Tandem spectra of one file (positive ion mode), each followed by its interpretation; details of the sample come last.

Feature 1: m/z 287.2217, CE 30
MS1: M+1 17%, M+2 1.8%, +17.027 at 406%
strong (>30%): 69.0707 [C5H9+] 111.1174 [C8H15+]
medium (5-30%): 112.1207
Result: [M+H]+, C16H30O4, CC(C)C(=O)OCC(C)(C)C(OC(=O)C(C)C)C(C)C, 2,2,4-Trimethyl-1,3-pentadienol diisobutyrate [level 2]. Eluted at 2680 s.

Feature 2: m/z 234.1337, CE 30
strong (>30%): 173.0812 [C8H13O4+ loss of C2H7NO] 217.1072 [C10H17O5+ loss of NH3]
medium (5-30%): 57.0707 [C4H9+] 101.0602 [C5H9O2+] 111.0447 [C6H7O2+] 129.0548 [C6H9O3+] 155.0707 [C8H11O3+ loss of C2H9NO2] 174.0845 199.0966 [C10H15O4+ loss of H2O + NH3] 218.1104
Result: Ion formula C10H20NO5+; adduct and structure open. Eluted at 2704 s.

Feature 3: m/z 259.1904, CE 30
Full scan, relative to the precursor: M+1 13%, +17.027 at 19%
strong (>30%): 57.0708 [C4H9+] 101.0604 [C5H9O2+] 111.0446 [C6H7O2+] 129.0550 [C6H9O3+] 147.0654 [C6H11O4+]
medium (5-30%): 69.0705 [C5H9+] 111.1173 [C8H15+] 113.0604 [C6H9O2+] 174.9854 185.1176 [C10H17O3+ loss of C4H10O]
Result: C14H27O4+; most likely C14H26O4 as [M+H]+. No structure assigned. Eluted at 2652 s.
Chance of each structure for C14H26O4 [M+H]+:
- Diisobutyl adipate, CC(C)COC(=O)CCCCC(=O)OCC(C)C 0.49
- dibutyladipate, CCCCOC(=O)CCCCC(=O)OCCCC 0.13
- other 0.38

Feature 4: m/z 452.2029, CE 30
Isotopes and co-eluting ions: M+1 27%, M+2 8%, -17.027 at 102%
strong (>30%): 57.0344 [C3H5O+] 75.0449 [C3H7O2+] 93.0554 [C3H9O3+]
medium (5-30%): 106.0659 [C7H8N+] 132.0445 [C8H6NO+] 150.0549 [C8H8NO2+] 225.1028 [C14H13N2O+] 269.0912 343.1283 417.1658 [C21H25N2O7+ loss of H2O + NH3]
Result: C21H30N3O8+; most likely C21H26N2O8 as [M+NH4]+. No structure assigned. Eluted at 2678 s.
Chance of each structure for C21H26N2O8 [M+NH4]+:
- O=C(Nc1ccc(Cc2ccc(NC(=O)OCC(O)CO)cc2)cc1)OCC(O)CO (in silico) 0.21
- O=C(Nc1ccc(Cc2ccc(NC(=O)OC(CO)CO)cc2)cc1)OC(CO)CO 0.06
- other 0.73

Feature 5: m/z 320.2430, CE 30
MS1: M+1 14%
strong (>30%): 111.1174 [C8H15+]
medium (5-30%): 69.0708 [C5H9+] 112.1208 129.1278 [C8H17O+] 149.0236 199.1697 [C12H23O2+]
weak (<5%): 215.1642 [C12H23O3+]
Result: C16H34NO5+; most likely C16H30O5 as [M+NH4]+. No structure assigned. Eluted at 2671 s.

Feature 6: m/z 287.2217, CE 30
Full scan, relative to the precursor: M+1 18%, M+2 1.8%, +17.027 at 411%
strong (>30%): 69.0708 [C5H9+] 111.1175 [C8H15+]
medium (5-30%): 112.1207
Result: C16H30O4, seen as [M+H]+. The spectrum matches 2,2,4-Trimethyl-1,3-pentadienol diisobutyrate, CC(C)C(=O)OCC(C)(C)C(OC(=O)C(C)C)C(C)C (MSI level 2). Eluted at 2716 s.

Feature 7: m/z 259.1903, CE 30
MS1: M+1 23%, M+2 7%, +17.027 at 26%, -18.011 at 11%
strong (>30%): 101.0603 [C5H9O2+] 111.0448 [C6H7O2+] 129.0551 [C6H9O3+] 147.0655 [C6H11O4+]
medium (5-30%): 57.0708 [C4H9+] 69.0706 [C5H9+] 113.0602 [C6H9O2+] 174.9854 175.9621 185.1181 [C10H17O3+ loss of C4H10O]
Result: C14H27O4+; most likely C14H26O4 as [M+H]+. No structure assigned. Eluted at 2686 s.
Chance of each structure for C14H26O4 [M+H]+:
- Diisobutyl adipate, CC(C)COC(=O)CCCCC(=O)OCC(C)C 0.49
- dibutyladipate, CCCCOC(=O)CCCCC(=O)OCCCC 0.13
- other 0.38

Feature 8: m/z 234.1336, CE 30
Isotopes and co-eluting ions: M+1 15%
strong (>30%): 173.0812 [C8H13O4+ loss of C2H7NO] 217.1073 [C10H17O5+ loss of NH3]
medium (5-30%): 89.0606 [C4H9O2+] 101.0602 [C5H9O2+] 111.0447 [C6H7O2+] 129.0553 [C6H9O3+] 155.0708 [C8H11O3+ loss of C2H9NO2] 174.0847 199.0970 [C10H15O4+ loss of H2O + NH3] 218.1105
Result: Ion formula C10H20NO5+; adduct and structure open. Eluted at 2741 s.

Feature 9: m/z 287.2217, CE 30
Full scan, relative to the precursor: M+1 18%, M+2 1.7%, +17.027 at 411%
strong (>30%): 69.0707 [C5H9+] 111.1174 [C8H15+]
medium (5-30%): 112.1207
Result: Level 2: 2,2,4-Trimethyl-1,3-pentadienol diisobutyrate | C16H30O4 | [M+H]+ | CC(C)C(=O)OCC(C)(C)C(OC(=O)C(C)C)C(C)C. Eluted at 2697 s.

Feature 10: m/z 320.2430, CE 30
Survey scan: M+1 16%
strong (>30%): 111.1174 [C8H15+]
medium (5-30%): 69.0708 [C5H9+] 112.1206 129.1279 [C8H17O+] 149.0238 199.1694 [C12H23O2+]
weak (<5%): 109.1018 [C8H13+]
Result: Ion formula C16H34NO5+; adduct and structure open. Eluted at 2688 s.

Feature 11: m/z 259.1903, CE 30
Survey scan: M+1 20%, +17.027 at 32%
strong (>30%): 101.0603 [C5H9O2+] 111.0446 [C6H7O2+] 129.0551 [C6H9O3+] 147.0655 [C6H11O4+]
medium (5-30%): 57.0708 [C4H9+] 69.0708 [C5H9+] 113.0603 [C6H9O2+] 174.9860 175.9624 185.1173 [C10H17O3+ loss of C4H10O]
Result: C14H27O4+; most likely C14H26O4 as [M+H]+. No structure assigned. Eluted at 2722 s.
Chance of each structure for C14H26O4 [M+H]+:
- Diisobutyl adipate, CC(C)COC(=O)CCCCC(=O)OCC(C)C 0.49
- dibutyladipate, CCCCOC(=O)CCCCC(=O)OCCCC 0.13
- other 0.38

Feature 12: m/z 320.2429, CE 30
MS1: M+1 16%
strong (>30%): 111.1174 [C8H15+]
medium (5-30%): 69.0708 [C5H9+] 112.1206 129.1278 [C8H17O+] 149.0237 199.1698 [C12H23O2+]
Result: C16H34NO5+; most likely C16H30O5 as [M+NH4]+. No structure assigned. Eluted at 2724 s.

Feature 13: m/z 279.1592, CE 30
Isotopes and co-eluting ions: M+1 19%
strong (>30%): 149.0236 [C8H5O3+]
medium (5-30%): 57.0708 [C4H9+] 135.9456 150.0270 153.9562 179.0003
Result: C16H23O4+; most likely C16H22O4 as [M+H]+. No structure assigned. Eluted at 2718 s.
Chance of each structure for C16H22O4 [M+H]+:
- Dibutyl phthalate, CCCCOC(=O)c1ccccc1C(=O)OCCCC 0.30
- Diisobutyl phthalate, CC(C)COC(=O)c1ccccc1C(=O)OCC(C)C 0.09
- other 0.61

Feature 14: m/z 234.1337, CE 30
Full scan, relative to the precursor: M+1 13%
strong (>30%): 173.0811 [C8H13O4+ loss of C2H7NO] 217.1072 [C10H17O5+ loss of NH3]
medium (5-30%): 89.0607 [C4H9O2+] 101.0601 [C5H9O2+] 111.0447 [C6H7O2+] 111.1176 [C8H15+] 129.0549 [C6H9O3+] 155.0705 [C8H11O3+ loss of C2H9NO2] 199.0968 [C10H15O4+ loss of H2O + NH3] 218.1106
Result: Ion formula C10H20NO5+; adduct and structure open. Eluted at 2724 s.

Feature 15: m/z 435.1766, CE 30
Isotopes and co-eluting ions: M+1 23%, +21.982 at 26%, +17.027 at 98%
strong (>30%): 75.0448 [C3H7O2+] 93.0554 [C3H9O3+] 132.0447 [C8H6NO+]
medium (5-30%): 57.0344 [C3H5O+] 97.0649 [C6H9O+] 138.0609 150.0550 [C8H8NO2+] 264.7170 325.1182 370.3483
Result: Ion formula C21H27N2O8+; adduct and structure open. This ion alone may not settle the call. Eluted at 2678 s.

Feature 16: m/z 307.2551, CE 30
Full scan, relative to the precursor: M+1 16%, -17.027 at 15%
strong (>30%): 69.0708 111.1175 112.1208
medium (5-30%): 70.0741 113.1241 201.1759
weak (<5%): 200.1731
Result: Unknown. Eluted at 2712 s.

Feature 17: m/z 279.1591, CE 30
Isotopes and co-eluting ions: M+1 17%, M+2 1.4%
strong (>30%): 149.0237 [C8H5O3+]
medium (5-30%): 57.0708 [C4H9+] 135.9458 150.0271 153.9563
weak (<5%): 179.0004 209.0811 [C11H13O4+ loss of C5H10]
Result: C16H23O4+; most likely C16H22O4 as [M+H]+. No structure assigned. Eluted at 2647 s.
Chance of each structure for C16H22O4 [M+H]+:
- Dibutyl phthalate, CCCCOC(=O)c1ccccc1C(=O)OCCCC 0.30
- Diisobutyl phthalate, CC(C)COC(=O)c1ccccc1C(=O)OCC(C)C 0.09
- other 0.61

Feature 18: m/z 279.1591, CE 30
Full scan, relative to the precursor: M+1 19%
strong (>30%): 149.0237 [C8H5O3+]
medium (5-30%): 57.0708 [C4H9+] 135.9457 150.0270 153.9562 179.0006
Result: C16H23O4+; most likely C16H22O4 as [M+H]+. No structure assigned. Eluted at 2700 s.
Chance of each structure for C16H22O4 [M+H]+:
- Dibutyl phthalate, CCCCOC(=O)c1ccccc1C(=O)OCCCC 0.30
- Diisobutyl phthalate, CC(C)COC(=O)c1ccccc1C(=O)OCC(C)C 0.09
- other 0.61

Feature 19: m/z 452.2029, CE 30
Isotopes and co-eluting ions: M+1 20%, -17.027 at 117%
strong (>30%): 75.0449 [C3H7O2+] 93.0554 [C3H9O3+] 132.0444 [C8H6NO+]
medium (5-30%): 57.0344 [C3H5O+] 106.0659 [C7H8N+] 150.0552 [C8H8NO2+] 225.1016 269.0924 343.1277 [C15H21NO8+•] 417.1660 [C21H25N2O7+ loss of H2O + NH3]
Result: C21H30N3O8+; most likely C21H26N2O8 as [M+NH4]+. No structure assigned. Eluted at 2661 s.
Chance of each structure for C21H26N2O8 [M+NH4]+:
- O=C(Nc1ccc(Cc2ccc(NC(=O)OCC(O)CO)cc2)cc1)OCC(O)CO (in silico) 0.21
- O=C(Nc1ccc(Cc2ccc(NC(=O)OC(CO)CO)cc2)cc1)OC(CO)CO 0.06
- other 0.73

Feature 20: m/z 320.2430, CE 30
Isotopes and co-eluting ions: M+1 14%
strong (>30%): 111.1174 [C8H15+]
medium (5-30%): 69.0708 [C5H9+] 112.1207 129.1279 [C8H17O+] 149.0240 199.1697 [C12H23O2+]
Result: C16H34NO5+; most likely C16H30O5 as [M+NH4]+. No structure assigned. Eluted at 2706 s.

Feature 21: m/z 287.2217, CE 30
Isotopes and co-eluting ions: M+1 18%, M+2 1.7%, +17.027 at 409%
strong (>30%): 69.0707 [C5H9+] 111.1174 [C8H15+]
medium (5-30%): 112.1206
Result: Best structure, with high confidence: 2,2,4-Trimethyl-1,3-pentadienol diisobutyrate, CC(C)C(=O)OCC(C)(C)C(OC(=O)C(C)C)C(C)C (C16H30O4, [M+H]+). Class: Carboxylic acids and derivatives. Eluted at 2663 s.
Chance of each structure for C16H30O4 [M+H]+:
- 2,2,4-Trimethyl-1,3-pentadienol diisobutyrate, CC(C)C(=O)OCC(C)(C)C(OC(=O)C(C)C)C(C)C 0.93
- other 0.07

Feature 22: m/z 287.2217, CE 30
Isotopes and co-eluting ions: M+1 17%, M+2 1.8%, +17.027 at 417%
strong (>30%): 69.0707 [C5H9+] 111.1174 [C8H15+]
medium (5-30%): 112.1207
Result: Best structure, with high confidence: 2,2,4-Trimethyl-1,3-pentadienol diisobutyrate, CC(C)C(=O)OCC(C)(C)C(OC(=O)C(C)C)C(C)C (C16H30O4, [M+H]+). Eluted at 2645 s.
Chance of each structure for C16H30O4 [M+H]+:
- 2,2,4-Trimethyl-1,3-pentadienol diisobutyrate, CC(C)C(=O)OCC(C)(C)C(OC(=O)C(C)C)C(C)C 0.93
- other 0.07

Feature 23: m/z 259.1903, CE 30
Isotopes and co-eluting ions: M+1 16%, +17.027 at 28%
strong (>30%): 101.0603 [C5H9O2+] 111.0447 [C6H7O2+] 129.0551 [C6H9O3+] 147.0653 [C6H11O4+]
medium (5-30%): 57.0707 [C4H9+] 69.0705 [C5H9+] 113.0601 [C6H9O2+] 174.9852 175.9622 185.1177 [C10H17O3+ loss of C4H10O]
Result: C14H27O4+; most likely C14H26O4 as [M+H]+. No structure assigned. Eluted at 2669 s.
Chance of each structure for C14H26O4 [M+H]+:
- Diisobutyl adipate, CC(C)COC(=O)CCCCC(=O)OCC(C)C 0.49
- dibutyladipate, CCCCOC(=O)CCCCC(=O)OCCCC 0.13
- other 0.38

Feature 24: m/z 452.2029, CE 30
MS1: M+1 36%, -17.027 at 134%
strong (>30%): 75.0448 [C3H7O2+] 93.0555 [C3H9O3+] 132.0448 [C8H6NO+]
medium (5-30%): 57.0343 [C3H5O+] 150.0551 [C8H8NO2+] 225.1027 [C14H13N2O+] 269.0927 343.1288 [C18H19N2O5+] 417.1658 [C21H25N2O7+ loss of H2O + NH3] 418.1707
Result: C21H30N3O8+; most likely C21H26N2O8 as [M+NH4]+. No structure assigned. Class: Benzene and substituted derivatives. Eluted at 2731 s.
Chance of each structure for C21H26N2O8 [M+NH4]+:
- O=C(Nc1ccc(Cc2ccc(NC(=O)OCC(O)CO)cc2)cc1)OCC(O)CO (in silico) 0.21
- O=C(Nc1ccc(Cc2ccc(NC(=O)OC(CO)CO)cc2)cc1)OC(CO)CO 0.06
- other 0.73

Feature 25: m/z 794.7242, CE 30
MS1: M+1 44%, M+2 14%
strong (>30%): 57.0709 [C4H9+] 71.0863 [C5H11+] 81.0708 [C6H9+] 83.0861 [C6H11+] 95.0864 [C7H11+] 109.1019 [C8H13+] 123.1174 [C9H15+] 299.2591 [C18H35O3+] 523.4741 [C33H63O4+] 535.4713
Result: triacylglycerol; TG 46:1; C49H92O6; [M+NH4]+. Eluted at 2738 s.

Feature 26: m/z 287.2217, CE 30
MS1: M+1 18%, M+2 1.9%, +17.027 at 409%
strong (>30%): 69.0708 [C5H9+] 111.1175 [C8H15+]
medium (5-30%): 112.1207
Result: Putatively 2,2,4-Trimethyl-1,3-pentadienol diisobutyrate (C16H30O4, [M+H]+): CC(C)C(=O)OCC(C)(C)C(OC(=O)C(C)C)C(C)C A positional isomer or stereoisomer could give the same spectrum. Eluted at 2733 s.

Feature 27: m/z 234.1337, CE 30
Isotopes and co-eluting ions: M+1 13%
strong (>30%): 173.0812 [C8H13O4+ loss of C2H7NO] 217.1073 [C10H17O5+ loss of NH3]
medium (5-30%): 89.0608 [C4H9O2+] 101.0601 [C5H9O2+] 111.0447 [C6H7O2+] 111.1177 [C8H15+] 129.0553 [C6H9O3+] 155.0707 [C8H11O3+ loss of C2H9NO2] 199.0970 [C10H15O4+ loss of H2O + NH3] 218.1111
Result: Ion formula C10H20NO5+; adduct and structure open. Eluted at 2687 s.

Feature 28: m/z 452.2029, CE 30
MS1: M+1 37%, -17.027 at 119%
strong (>30%): 75.0448 [C3H7O2+] 93.0554 [C3H9O3+] 132.0447 [C8H6NO+]
medium (5-30%): 57.0344 [C3H5O+] 106.0658 [C7H8N+] 150.0556 [C8H8NO2+] 269.0930 343.1295 [C18H19N2O5+] 417.1669 [C21H25N2O7+ loss of H2O + NH3] 418.1722
Result: C21H30N3O8+; most likely C21H26N2O8 as [M+NH4]+. No structure assigned. Eluted at 2714 s.
Chance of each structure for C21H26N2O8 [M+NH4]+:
- O=C(Nc1ccc(Cc2ccc(NC(=O)OCC(O)CO)cc2)cc1)OCC(O)CO (in silico) 0.21
- O=C(Nc1ccc(Cc2ccc(NC(=O)OC(CO)CO)cc2)cc1)OC(CO)CO 0.06
- other 0.73

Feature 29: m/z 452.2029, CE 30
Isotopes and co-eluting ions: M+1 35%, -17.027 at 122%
strong (>30%): 57.0344 [C3H5O+] 75.0449 [C3H7O2+] 93.0554 [C3H9O3+] 132.0445 [C8H6NO+]
medium (5-30%): 150.0552 [C8H8NO2+] 225.1020 [C14H13N2O+] 269.0921 338.8039 343.1286 417.1662 [C21H25N2O7+ loss of H2O + NH3]
Result: C21H30N3O8+; most likely C21H26N2O8 as [M+NH4]+. No structure assigned. Eluted at 2696 s.
Chance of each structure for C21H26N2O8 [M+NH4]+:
- O=C(Nc1ccc(Cc2ccc(NC(=O)OCC(O)CO)cc2)cc1)OCC(O)CO (in silico) 0.21
- O=C(Nc1ccc(Cc2ccc(NC(=O)OC(CO)CO)cc2)cc1)OC(CO)CO 0.06
- other 0.73

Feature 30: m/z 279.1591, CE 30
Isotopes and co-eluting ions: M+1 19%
strong (>30%): 149.0236 [C8H5O3+]
medium (5-30%): 57.0708 [C4H9+] 135.9456 150.0270 153.9562 179.0003
Result: C16H23O4+; most likely C16H22O4 as [M+H]+. No structure assigned. Class: Benzene and substituted derivatives. Eluted at 2665 s.
Chance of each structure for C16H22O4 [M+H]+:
- Dibutyl phthalate, CCCCOC(=O)c1ccccc1C(=O)OCCCC 0.30
- Diisobutyl phthalate, CC(C)COC(=O)c1ccccc1C(=O)OCC(C)C 0.09
- other 0.61

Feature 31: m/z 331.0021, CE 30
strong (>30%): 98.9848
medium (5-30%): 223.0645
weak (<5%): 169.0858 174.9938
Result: Not annotated. Eluted at 2733 s.

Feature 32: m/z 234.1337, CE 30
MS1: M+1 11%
strong (>30%): 173.0812 [C8H13O4+ loss of C2H7NO] 217.1073 [C10H17O5+ loss of NH3]
medium (5-30%): 89.0608 [C4H9O2+] 101.0604 [C5H9O2+] 111.0447 [C6H7O2+] 129.0553 [C6H9O3+] 155.0707 [C8H11O3+ loss of C2H9NO2] 199.0965 [C10H15O4+ loss of H2O + NH3] 218.1106
weak (<5%): 111.1172 [C8H15+]
Result: Ion formula C10H20NO5+; adduct and structure open. Eluted at 2652 s.

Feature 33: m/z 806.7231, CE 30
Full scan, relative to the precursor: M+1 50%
strong (>30%): 78.8739 81.0708 [C6H9+] 83.0861 [C6H11+] 95.0860 [C7H11+] 97.1015 [C7H13+] 109.1015 [C8H13+] 237.2196 273.1350 [C13H21O6+] 459.9055 535.4731 [C34H63O4+]
Result: C50H96NO6+; most likely C50H92O6 as [M+NH4]+. No structure assigned. Class: Glycerolipids. Eluted at 2720 s.

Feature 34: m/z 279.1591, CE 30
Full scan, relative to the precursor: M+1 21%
strong (>30%): 149.0237 [C8H5O3+]
medium (5-30%): 57.0707 [C4H9+] 135.9457 150.0270 153.9562 179.0004
Result: C16H23O4+; most likely C16H22O4 as [M+H]+. No structure assigned. Eluted at 2683 s.
Chance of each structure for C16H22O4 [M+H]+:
- Dibutyl phthalate, CCCCOC(=O)c1ccccc1C(=O)OCCCC 0.30
- Diisobutyl phthalate, CC(C)COC(=O)c1ccccc1C(=O)OCC(C)C 0.09
- other 0.61

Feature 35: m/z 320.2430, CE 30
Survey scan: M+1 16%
strong (>30%): 111.1174 [C8H15+]
medium (5-30%): 69.0708 [C5H9+] 112.1207 129.1279 [C8H17O+] 149.0235 199.1696 [C12H23O2+]
Result: C16H34NO5+; most likely C16H30O5 as [M+NH4]+. No structure assigned. Eluted at 2653 s.

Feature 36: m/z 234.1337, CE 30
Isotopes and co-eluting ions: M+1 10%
strong (>30%): 173.0811 [C8H13O4+ loss of C2H7NO] 217.1072 [C10H17O5+ loss of NH3]
medium (5-30%): 89.0606 [C4H9O2+] 101.0602 [C5H9O2+] 111.0446 [C6H7O2+] 129.0551 [C6H9O3+] 155.0705 [C8H11O3+ loss of C2H9NO2] 199.0969 [C10H15O4+ loss of H2O + NH3] 218.1105
weak (<5%): 174.0847
Result: Ion formula C10H20NO5+; adduct and structure open. Eluted at 2670 s.

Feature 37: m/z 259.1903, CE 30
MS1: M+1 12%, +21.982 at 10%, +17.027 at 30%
strong (>30%): 57.0707 [C4H9+] 101.0603 [C5H9O2+] 111.0447 [C6H7O2+] 129.0551 [C6H9O3+] 147.0653 [C6H11O4+]
medium (5-30%): 69.0708 [C5H9+] 111.1175 [C8H15+] 113.0606 [C6H9O2+] 174.9846 185.1179 [C10H17O3+ loss of C4H10O]
Result: C14H27O4+; most likely C14H26O4 as [M+H]+. No structure assigned. Class: Fatty Acyls. Eluted at 2738 s.
Chance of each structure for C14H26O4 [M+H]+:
- Diisobutyl adipate, CC(C)COC(=O)CCCCC(=O)OCC(C)C 0.49
- dibutyladipate, CCCCOC(=O)CCCCC(=O)OCCCC 0.13
- other 0.38

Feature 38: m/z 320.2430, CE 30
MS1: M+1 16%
strong (>30%): 111.1174 [C8H15+]
medium (5-30%): 69.0708 [C5H9+] 112.1206 129.1278 [C8H17O+] 149.0237 199.1698 [C12H23O2+]
Result: C16H34NO5+; most likely C16H30O5 as [M+NH4]+. No structure assigned. Eluted at 2740 s.

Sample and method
Organism listed for the study: Reticulitermes speratus
Mass spectrometer: Q Exactive
Sample metadata: organism: Reticulitermes speratus; tissue: Queen food; isolate: QF_MT552
Repository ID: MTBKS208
